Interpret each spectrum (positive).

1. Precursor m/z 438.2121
strong (>30%): 421.1865 [C22H29O8+ loss of NH3] 403.1751 [C22H27O7+ loss of H2O + NH3] 389.1591 [C21H25O7+ loss of CH7NO] 385.1608 375.1804 [C21H27O6+ loss of CH5NO2] 371.1490 [C21H23O6+ loss of CH9NO2] 357.1698 [C21H25O5+ loss of CH7NO3] 343.1541 [C20H23O5+ loss of C2H9NO3] 325.1434 [C20H21O4+] 297.1483 [C19H21O3+]
medium (5-30%): 403.2141 385.2087 [C19H31NO7+•] 361.1656 [C20H25O6+ loss of C2H7NO2] 329.1382 [C19H21O5+] 315.1595 [C19H23O4+] 311.1278 [C19H19O4+] 283.1329 255.1375 [C17H19O2+]
Annotation: Ion formula C22H32NO8+; adduct and structure open. Class: Prenol lipids. Eluted at 426 s.

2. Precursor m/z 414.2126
strong (>30%): 397.1902 379.1750 [C20H27O7+ loss of H2O + NH3] 365.1596 [C19H25O7+ loss of CH7NO] 361.1642 [C20H25O6+ loss of 2 H2O + NH3] 351.1809 [C19H27O6+ loss of CH5NO2] 347.1490 [C19H23O6+ loss of CH9NO2] 337.1644 [C18H25O6+ loss of C2H7NO2] 333.1696 [C19H25O5+ loss of CH7NO3] 329.1380 [C19H21O5+ loss of CH11NO3] 319.1539 [C18H23O5+ loss of C2H9NO3] 305.1383 [C17H21O5+] 301.1435 [C18H21O4+] 287.1278 [C17H19O4+] 273.1484 [C17H21O3+] 269.1174 [C17H17O3+] 259.1330 241.1225
medium (5-30%): 245.1172
Annotation: C20H32NO8+; most likely C20H28O8 as [M+NH4]+. No structure assigned. Eluted at 429 s.

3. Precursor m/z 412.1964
strong (>30%): 395.1695 [C20H27O8+ loss of NH3] 377.1974 377.1588 [C20H25O7+ loss of H2O + NH3] 363.1441 [C19H23O7+ loss of CH7NO] 359.1863 349.1643 [C19H25O6+ loss of CH5NO2] 345.1703 345.1330 [C19H21O6+ loss of CH9NO2] 335.1488 [C18H23O6+ loss of C2H7NO2] 331.1541 [C19H23O5+ loss of CH7NO3] 317.1751 [C19H25O4+ loss of CH5NO4] 317.1383 [C18H21O5+ loss of C2H9NO3] 303.1591 [C18H23O4+] 299.1643 [C19H23O3+] 299.1278 [C18H19O4+] 285.1122 [C17H17O4+] 271.1330 [C17H19O3+] 257.1179
Annotation: C20H30NO8+; most likely C20H26O8 as [M+NH4]+. No structure assigned. Eluted at 429 s.

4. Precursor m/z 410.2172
strong (>30%): 393.1914 [C21H29O7+ loss of NH3] 393.1526 375.1807 [C21H27O6+ loss of H2O + NH3] 375.1420 361.1655 [C20H25O6+ loss of CH7NO] 361.1270 357.1699 [C21H25O5+ loss of 2 H2O + NH3] 347.1859 [C20H27O5+ loss of CH5NO2] 343.1541 [C20H23O5+ loss of CH9NO2] 333.1700 [C19H25O5+ loss of C2H7NO2] 329.1747 [C20H25O4+ loss of CH7NO3] 315.1591 [C19H23O4+ loss of C2H9NO3] 315.1224 [C18H19O5+ loss of C3H13NO2] 297.1487 [C19H21O3+]
medium (5-30%): 347.1486 [C19H23O6+ loss of C2H9NO] 301.1430 [C18H21O4+] 269.1525 255.1381
Annotation: C21H32NO7+; most likely C21H28O7 as [M+NH4]+. No structure assigned. Eluted at 430 s.

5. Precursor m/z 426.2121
strong (>30%): 409.1880 391.1743 [C21H27O7+ loss of H2O + NH3] 377.1599 [C20H25O7+ loss of CH7NO] 373.1645 [C21H25O6+ loss of 2 H2O + NH3] 363.1806 [C20H27O6+ loss of CH5NO2] 359.1493 [C20H23O6+ loss of CH9NO2] 349.1645 [C19H25O6+ loss of C2H7NO2] 345.1699 [C20H25O5+ loss of CH7NO3] 331.1543 [C19H23O5+ loss of C2H9NO3] 317.1383 [C18H21O5+] 313.1439 [C19H21O4+] 303.1593 [C18H23O4+] 299.1280 [C18H19O4+] 285.1488 [C18H21O3+] 271.1332
medium (5-30%): 267.1379 [C18H19O2+] 257.1176 253.1230
Annotation: C21H32NO8+; most likely C21H28O8 as [M+NH4]+. No structure assigned. Eluted at 430 s.

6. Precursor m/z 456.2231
strong (>30%): 439.1999 421.1847 [C22H29O8+ loss of H2O + NH3] 407.1747 403.1702 393.1927 [C21H29O7+ loss of CH5NO2] 389.1595 [C21H25O7+ loss of CH9NO2] 379.1779 375.1811 [C21H27O6+ loss of CH7NO3] 371.1487 [C21H23O6+ loss of CH11NO3] 361.1647 [C20H25O6+ loss of C2H9NO3] 347.1489 [C19H23O6+] 343.1538 [C20H23O5+] 329.1381 [C19H21O5+] 315.1591 [C19H23O4+] 311.1278 [C19H19O4+] 301.1438 283.1327 269.1171
Annotation: Ion formula C22H34NO9+; adduct and structure open. Eluted at 430 s.

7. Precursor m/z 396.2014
strong (>30%): 379.1753 [C20H27O7+ loss of NH3] 361.1647 [C20H25O6+ loss of H2O + NH3] 347.1490 [C19H23O6+ loss of CH7NO] 343.1540 [C20H23O5+ loss of 2 H2O + NH3] 333.1696 [C19H25O5+ loss of CH5NO2] 329.1385 [C19H21O5+ loss of CH9NO2] 319.1540 [C18H23O5+ loss of C2H7NO2] 315.1591 [C19H23O4+ loss of CH7NO3] 301.1436 [C18H21O4+ loss of C2H9NO3] 283.1330 [C18H19O3+]
medium (5-30%): 361.2021 343.1908 297.1487 [C19H21O3+ loss of CH9NO4] 287.1280 [C17H19O4+] 273.1485 [C17H21O3+] 269.1535 [C18H21O2+] 255.1385 [C17H19O2+] 241.1231
Annotation: C20H30NO7+; most likely C20H26O7 as [M+NH4]+. No structure assigned. Eluted at 430 s.

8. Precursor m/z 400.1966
strong (>30%): 383.1697 [C19H27O8+ loss of NH3] 365.1968 365.1593 [C19H25O7+ loss of H2O + NH3] 351.1440 [C18H23O7+ loss of CH7NO] 347.1857 347.1481 [C19H23O6+ loss of 2 H2O + NH3] 337.1648 [C18H25O6+ loss of CH5NO2] 333.1700 333.1330 [C18H21O6+ loss of CH9NO2] 323.1488 [C17H23O6+ loss of C2H7NO2] 319.1541 [C18H23O5+ loss of CH7NO3] 305.1385 [C17H21O5+ loss of C2H9NO3] 291.1227 [C16H19O5+] 287.1640 [C18H23O3+] 287.1280 [C17H19O4+] 273.1122 [C16H17O4+] 259.1333 [C16H19O3+] 245.1174
Annotation: C19H30NO8+; most likely C19H26O8 as [M+NH4]+. No structure assigned. Eluted at 431 s.

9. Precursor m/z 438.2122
strong (>30%): 421.1854 [C22H29O8+ loss of NH3] 403.2138 403.1746 [C22H27O7+ loss of H2O + NH3] 389.1602 [C21H25O7+ loss of CH7NO] 385.2025 385.1637 [C22H25O6+ loss of 2 H2O + NH3] 375.1803 [C21H27O6+ loss of CH5NO2] 371.1478 [C21H23O6+ loss of CH9NO2] 361.1653 [C20H25O6+ loss of C2H7NO2] 357.2070 357.1697 [C21H25O5+ loss of CH7NO3] 343.1540 [C20H23O5+ loss of C2H9NO3] 325.1437 [C20H21O4+] 315.1594 [C19H23O4+] 297.1484 [C19H21O3+] 283.1328
medium (5-30%): 329.1753 [C20H25O4+] 329.1381 [C19H21O5+]
Annotation: C22H32NO8+; most likely C22H28O8 as [M+NH4]+. No structure assigned. Class: Prenol lipids. Eluted at 431 s.

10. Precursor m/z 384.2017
strong (>30%): 367.1754 [C19H27O7+ loss of NH3] 349.1644 [C19H25O6+ loss of H2O + NH3] 335.1491 [C18H23O6+ loss of CH7NO] 331.1538 [C19H23O5+ loss of 2 H2O + NH3] 321.1698 [C18H25O5+ loss of CH5NO2] 317.1385 [C18H21O5+ loss of CH9NO2] 307.1543 [C17H23O5+ loss of C2H7NO2] 303.1595 [C18H23O4+ loss of CH7NO3] 289.1437 [C17H21O4+ loss of C2H9NO3] 275.1280 [C16H19O4+] 271.1330 [C17H19O3+] 243.1382 [C16H19O2+] 229.1227
medium (5-30%): 367.1372 349.2018 335.1120 261.1485 [C16H21O3+] 247.1333 [C15H19O3+]
Annotation: C19H30NO7+; most likely C19H26O7 as [M+NH4]+. No structure assigned. Eluted at 432 s.

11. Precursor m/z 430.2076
strong (>30%): 395.1688 381.1541 [C19H25O8+ loss of CH7NO] 367.1773 363.1438 [C19H23O7+ loss of CH9NO2] 353.1593 [C18H25O7+ loss of C2H7NO2] 345.1702 335.1489 [C18H23O6+ loss of C2H9NO3] 331.1177 [C18H19O6+ loss of C2H13NO3] 321.1332 [C17H21O6+] 317.1384 [C18H21O5+] 303.1227 [C17H19O5+] 285.1119 [C17H17O4+] 275.1279 261.1125 257.1175 243.1021 233.1168 [C14H17O3+] 215.1076 [C14H15O2+]
Annotation: C20H32NO9+; most likely C20H28O9 as [M+NH4]+. No structure assigned. Eluted at 432 s.

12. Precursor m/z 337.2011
strong (>30%): 337.2008 [precursor] 235.1330 [C14H19O3+] 151.0755 [C9H11O2+] 97.0285 [C5H5O2+]
medium (5-30%): 319.1907 [C19H27O4+ loss of H2O] 319.1533 305.1747 [C18H25O4+ loss of CH4O] 259.1335 [C16H19O3+ loss of C3H10O2] 231.1378 [C15H19O2+] 217.1225 [C14H17O2+] 213.1273 207.1380 [C13H19O2+] 199.1118 189.1274 [C13H17O+] 175.1118 [C12H15O+] 171.1170 [C13H15+] 161.0960 [C11H13O+] 133.1013 [C10H13+]
Annotation: Ion formula C19H29O5+; adduct and structure open. Eluted at 432 s.

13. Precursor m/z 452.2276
strong (>30%): 435.2080 417.1923 [C23H29O7+ loss of H2O + NH3] 403.1798 399.1783 389.2013 385.1671 371.1861 [C22H27O5+ loss of CH7NO3] 357.1700 [C21H25O5+ loss of C2H9NO3] 339.1593 [C21H23O4+] 311.1644 [C20H23O3+] 297.1487 257.0918
medium (5-30%): 435.1584 375.1845 353.1749 [C22H25O4+ loss of CH9NO4] 343.1538 [C20H23O5+] 329.1753 [C20H25O4+] 107.0858 [C8H11+]
Annotation: C23H34NO8+; most likely C23H30O8 as [M+NH4]+. No structure assigned. Eluted at 433 s.

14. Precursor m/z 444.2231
strong (>30%): 409.1882 395.1740 391.1728 377.1594 [C20H25O7+ loss of CH9NO2] 367.1781 359.1492 [C20H23O6+ loss of CH11NO3] 349.1650 [C19H25O6+ loss of C2H9NO3] 349.1278 [C18H21O7+ loss of C3H13NO2] 345.1331 [C19H21O6+ loss of C2H13NO3] 335.1491 [C18H23O6+] 331.1539 [C19H23O5+] 317.1385 [C18H21O5+] 303.1226 299.1278 [C18H19O4+] 289.1436 275.1276 271.1328 257.1182
Annotation: C21H34NO9+; most likely C21H30O9 as [M+NH4]+. No structure assigned. Eluted at 434 s.

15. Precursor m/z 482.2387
strong (>30%): 465.2200 447.2035 [C24H31O8+ loss of H2O + NH3] 433.1927 429.1859 415.1768 [C23H27O7+ loss of CH9NO2] 397.1622 387.1820 [C22H27O6+ loss of C2H9NO3] 369.1699 [C22H25O5+] 355.1540 [C21H23O5+] 337.1435 [C21H21O4+] 323.1650 [C21H23O3+] 309.1480 238.1445 [C13H20NO3+] 121.1014 [C9H13+] 121.0649 [C8H9O+] 119.0856 [C9H11+] 109.0649 [C7H9O+] 107.0856 [C8H11+]
Annotation: Ion formula C24H36NO9+; adduct and structure open. Eluted at 435 s.

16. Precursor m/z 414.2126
strong (>30%): 379.1754 [C20H27O7+ loss of H2O + NH3] 365.1599 [C19H25O7+ loss of CH7NO] 347.1489 [C19H23O6+ loss of CH9NO2] 181.1225 [C11H17O2+]
medium (5-30%): 397.1901 361.1639 [C20H25O6+ loss of 2 H2O + NH3] 351.1806 [C19H27O6+ loss of CH5NO2] 337.1647 [C18H25O6+ loss of C2H7NO2] 333.1698 [C19H25O5+ loss of CH7NO3] 329.1385 [C19H21O5+ loss of CH11NO3] 319.1539 [C18H23O5+ loss of C2H9NO3] 305.1384 [C17H21O5+] 301.1436 [C18H21O4+] 287.1277 [C17H19O4+] 273.1485 [C17H21O3+] 259.1330 241.1223 163.1118 [C11H15O+]
Annotation: C20H32NO8+; most likely C20H28O8 as [M+NH4]+. No structure assigned. Eluted at 435 s.

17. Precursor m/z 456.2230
strong (>30%): 439.1990 421.1854 [C22H29O8+ loss of H2O + NH3] 407.1729 403.2225 403.1685 393.1939 389.1591 [C21H25O7+ loss of CH9NO2] 379.1770 [C20H27O7+ loss of C2H7NO2] 375.1805 [C21H27O6+ loss of CH7NO3] 361.1648 [C20H25O6+ loss of C2H9NO3] 347.1487 [C19H23O6+] 343.1538 [C20H23O5+] 329.1380 [C19H21O5+] 315.1591 [C19H23O4+] 311.1269 [C19H19O4+] 301.1434 283.1328 241.1234 [C16H17O2+]
Annotation: Ion formula C22H34NO9+; adduct and structure open. Eluted at 436 s.

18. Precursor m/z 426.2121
strong (>30%): 409.1868 [C21H29O8+ loss of NH3] 391.1750 [C21H27O7+ loss of H2O + NH3] 377.1595 [C20H25O7+ loss of CH7NO] 373.1638 [C21H25O6+ loss of 2 H2O + NH3] 363.1804 [C20H27O6+ loss of CH5NO2] 359.1491 [C20H23O6+ loss of CH9NO2] 349.1645 [C19H25O6+ loss of C2H7NO2] 345.1697 [C20H25O5+ loss of CH7NO3] 331.1540 [C19H23O5+ loss of C2H9NO3] 317.1381 [C18H21O5+] 313.1436 [C19H21O4+] 299.1280 [C18H19O4+] 285.1485 [C18H21O3+] 271.1331 257.1170
medium (5-30%): 373.2021 341.1380 [C20H21O5+ loss of CH11NO3] 303.1593 [C18H23O4+]
Annotation: C21H32NO8+; most likely C21H28O8 as [M+NH4]+. No structure assigned. Eluted at 437 s.

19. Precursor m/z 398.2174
strong (>30%): 381.1917 [C20H29O7+ loss of NH3] 381.1526 363.1801 [C20H27O6+ loss of H2O + NH3] 363.1422 349.1649 [C19H25O6+ loss of CH7NO] 349.1273 345.1697 [C20H25O5+ loss of 2 H2O + NH3] 335.1853 [C19H27O5+ loss of CH5NO2] 335.1481 [C18H23O6+ loss of C2H9NO] 331.1540 [C19H23O5+ loss of CH9NO2] 331.1170 321.1698 [C18H25O5+ loss of C2H7NO2] 317.1748 [C19H25O4+ loss of CH7NO3] 303.1590 [C18H23O4+ loss of C2H9NO3] 303.1227 [C17H19O5+ loss of C3H13NO2] 285.1483 [C18H21O3+] 275.1277 257.1541 [C17H21O2+]
Annotation: C20H32NO7+; most likely C20H28O7 as [M+NH4]+. No structure assigned. Eluted at 437 s.

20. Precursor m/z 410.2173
strong (>30%): 393.1914 [C21H29O7+ loss of NH3] 375.1805 [C21H27O6+ loss of H2O + NH3] 361.1653 [C20H25O6+ loss of CH7NO] 315.1592 [C19H23O4+ loss of C2H9NO3] 100.1122
medium (5-30%): 410.2194 [precursor] 393.1520 375.1422 361.1268 357.1699 [C21H25O5+ loss of 2 H2O + NH3] 347.1859 [C20H27O5+ loss of CH5NO2] 343.1544 [C20H23O5+ loss of CH9NO2] 333.1703 [C19H25O5+ loss of C2H7NO2] 329.1738 [C20H25O4+ loss of CH7NO3] 315.1227 [C18H19O5+ loss of C3H13NO2] 301.1438 [C18H21O4+] 297.1486 [C19H21O3+] 255.1376
Annotation: Ion formula C21H32NO7+; adduct and structure open. Eluted at 441 s.

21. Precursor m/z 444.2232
strong (>30%): 409.1866 [C21H29O8+ loss of H2O + NH3] 395.1720 [C20H27O8+ loss of CH7NO] 391.1727 377.1595 [C20H25O7+ loss of CH9NO2] 367.1793 359.1484 [C20H23O6+ loss of CH11NO3] 349.1652 [C19H25O6+ loss of C2H9NO3] 345.1700 [C20H25O5+ loss of CH9NO4] 335.1489 [C18H23O6+] 331.1539 [C19H23O5+] 317.1380 [C18H21O5+] 303.1593 [C18H23O4+] 299.1276 [C18H19O4+] 289.1434 275.1281 271.1329 243.1383 [C16H19O2+] 229.1225 [C15H17O2+]
Annotation: C21H34NO9+; most likely C21H30O9 as [M+NH4]+. No structure assigned. Eluted at 441 s.

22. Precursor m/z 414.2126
strong (>30%): 397.1891 379.1752 [C20H27O7+ loss of H2O + NH3] 365.1601 [C19H25O7+ loss of CH7NO] 365.1219 361.1639 [C20H25O6+ loss of 2 H2O + NH3] 351.1805 [C19H27O6+ loss of CH5NO2] 347.1490 [C19H23O6+ loss of CH9NO2] 337.1651 [C18H25O6+ loss of C2H7NO2] 333.1699 [C19H25O5+ loss of CH7NO3] 329.1388 [C19H21O5+ loss of CH11NO3] 319.1541 [C18H23O5+ loss of C2H9NO3] 305.1383 [C17H21O5+] 301.1433 [C18H21O4+] 287.1276 [C17H19O4+] 273.1486 [C17H21O3+] 259.1329 241.1231 181.1224 [C11H17O2+]
Annotation: C20H32NO8+; most likely C20H28O8 as [M+NH4]+. No structure assigned. Eluted at 441 s.

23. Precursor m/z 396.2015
strong (>30%): 379.1750 [C20H27O7+ loss of NH3] 361.2023 361.1644 [C20H25O6+ loss of H2O + NH3] 347.1490 [C19H23O6+ loss of CH7NO] 343.1535 [C20H23O5+ loss of 2 H2O + NH3] 333.1694 [C19H25O5+ loss of CH5NO2] 329.1383 [C19H21O5+ loss of CH9NO2] 319.1541 [C18H23O5+ loss of C2H7NO2] 315.1589 [C19H23O4+ loss of CH7NO3] 301.1435 [C18H21O4+ loss of C2H9NO3] 273.1483 [C17H21O3+] 255.1378 [C17H19O2+]
medium (5-30%): 343.1908 287.1637 [C18H23O3+] 287.1281 [C17H19O4+] 283.1327 [C18H19O3+] 269.1535 [C18H21O2+] 241.1227
Annotation: C20H30NO7+; most likely C20H26O7 as [M+NH4]+. No structure assigned. Eluted at 442 s.

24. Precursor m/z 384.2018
strong (>30%): 367.1754 [C19H27O7+ loss of NH3] 349.2021 349.1648 [C19H25O6+ loss of H2O + NH3] 335.1495 [C18H23O6+ loss of CH7NO] 331.1539 [C19H23O5+ loss of 2 H2O + NH3] 321.1699 [C18H25O5+ loss of CH5NO2] 317.1387 [C18H21O5+ loss of CH9NO2] 307.1541 [C17H23O5+ loss of C2H7NO2] 303.1594 [C18H23O4+ loss of CH7NO3] 289.1439 [C17H21O4+ loss of C2H9NO3] 275.1281 [C16H19O4+] 271.1333 [C17H19O3+] 243.1381 [C16H19O2+] 229.1226 212.1437
medium (5-30%): 331.1913 257.1176 [C16H17O3+] 247.1336 [C15H19O3+]
Annotation: C19H30NO7+; most likely C19H26O7 as [M+NH4]+. No structure assigned. Eluted at 442 s.

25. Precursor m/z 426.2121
strong (>30%): 409.1874 [C21H29O8+ loss of NH3] 391.1750 [C21H27O7+ loss of H2O + NH3] 377.1596 [C20H25O7+ loss of CH7NO] 373.1618 363.1801 [C20H27O6+ loss of CH5NO2] 359.1490 [C20H23O6+ loss of CH9NO2] 349.1649 [C19H25O6+ loss of C2H7NO2] 345.1697 [C20H25O5+ loss of CH7NO3] 331.1540 [C19H23O5+ loss of C2H9NO3] 317.1380 [C18H21O5+] 313.1436 [C19H21O4+] 299.1276 [C18H19O4+] 289.1438 [C17H21O4+] 285.1487 [C18H21O3+] 271.1331 243.1382 [C16H19O2+]
medium (5-30%): 303.1592 [C18H23O4+] 253.1237
Annotation: C21H32NO8+; most likely C21H28O8 as [M+NH4]+. No structure assigned. Eluted at 443 s.

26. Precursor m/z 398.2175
strong (>30%): 381.1920 [C20H29O7+ loss of NH3] 381.1532 363.1805 [C20H27O6+ loss of H2O + NH3] 363.1430 349.1651 [C19H25O6+ loss of CH7NO] 349.1277 345.1703 [C20H25O5+ loss of 2 H2O + NH3] 335.1860 [C19H27O5+ loss of CH5NO2] 331.1542 [C19H23O5+ loss of CH9NO2] 321.1702 [C18H25O5+ loss of C2H7NO2] 321.1331 [C17H21O6+ loss of C3H11NO] 317.1750 [C19H25O4+ loss of CH7NO3] 303.1593 [C18H23O4+ loss of C2H9NO3] 303.1229 [C17H19O5+ loss of C3H13NO2] 289.1439 [C17H21O4+] 285.1487 [C18H21O3+] 257.1537 [C17H21O2+] 243.1383
Annotation: C20H32NO7+; most likely C20H28O7 as [M+NH4]+. No structure assigned. Eluted at 443 s.

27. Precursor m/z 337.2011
strong (>30%): 337.2010 [precursor] 259.1331 [C16H19O3+ loss of C3H10O2] 235.1331 [C14H19O3+] 151.0754 [C9H11O2+] 97.0286 [C5H5O2+]
medium (5-30%): 319.1902 [C19H27O4+ loss of H2O] 319.1540 305.1389 291.1598 [C17H23O4+ loss of C2H6O] 277.1437 [C16H21O4+ loss of C3H8O] 259.9825 245.1178 231.1378 [C15H19O2+] 217.1224 [C14H17O2+] 207.1377 [C13H19O2+] 199.1120 189.1275 [C13H17O+] 123.1170 [C9H15+]
Annotation: Ion formula C19H29O5+; adduct and structure open. Eluted at 444 s.

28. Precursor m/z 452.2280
strong (>30%): 435.2061 417.1912 [C23H29O7+ loss of H2O + NH3] 403.1803 399.1751 389.1981 385.1638 [C22H25O6+ loss of CH9NO2] 371.1855 [C22H27O5+ loss of CH7NO3] 357.1702 [C21H25O5+ loss of C2H9NO3] 343.1538 [C20H23O5+] 339.1596 [C21H23O4+] 311.1644 [C20H23O3+]
medium (5-30%): 399.2257 [C20H33NO7+•] 375.1835 353.1753 [C22H25O4+ loss of CH9NO4] 329.1748 [C20H25O4+] 297.1486 171.1164 [C13H15+] 157.1014 [C12H13+]
Annotation: Ion formula C23H34NO8+; adduct and structure open. Eluted at 445 s.

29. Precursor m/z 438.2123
strong (>30%): 421.1852 [C22H29O8+ loss of NH3] 420.2401 403.2142 403.1744 [C22H27O7+ loss of H2O + NH3] 389.1585 [C21H25O7+ loss of CH7NO] 385.2053 385.1595 375.1801 [C21H27O6+ loss of CH5NO2] 371.1474 361.1649 [C20H25O6+ loss of C2H7NO2] 357.1694 [C21H25O5+ loss of CH7NO3] 343.1541 [C20H23O5+ loss of C2H9NO3] 315.1594 [C19H23O4+] 297.1482 [C19H21O3+] 283.1326
medium (5-30%): 357.2072 325.1804 [C21H25O3+] 325.1434 [C20H21O4+]
Annotation: C22H32NO8+; most likely C22H28O8 as [M+NH4]+. No structure assigned. Eluted at 445 s.

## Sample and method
Source given for the study: Ocean Environmental Samples
Mass spectrometer: Q Exactive
Method: Q Exactive LC-MS
Project: 220420 PlumesBlooms EnvMetabOrbi
